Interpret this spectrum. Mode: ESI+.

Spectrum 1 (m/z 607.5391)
>50%: [409.383 [C27H50FO+]]
20-50%: [410.389]
5-20%: [95.085 [C7H11+] / 109.100 [C8H13+] / 123.115 [C9H15+] / 137.133 [C10H17+] / 177.165 / 189.165 / 191.178 / 203.178 / 205.195 / 217.196 / 219.213 [C13H28FO+] / 229.195 / 295.167 / 605.403]
<5%: [179.181 / 231.207 / 233.127 / 257.231 / 259.245 / 313.178]
Interpretation: Ion C35H68FN6O+; neutral C35H67FN6O, RDBE 5; structure open. RT = 907 s

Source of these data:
Source given for the study: eudicotyledons
Instrument: Maxis II q-TOF
Preparation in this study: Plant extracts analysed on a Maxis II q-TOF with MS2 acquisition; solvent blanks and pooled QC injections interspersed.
Project: Various plant parts
MassIVE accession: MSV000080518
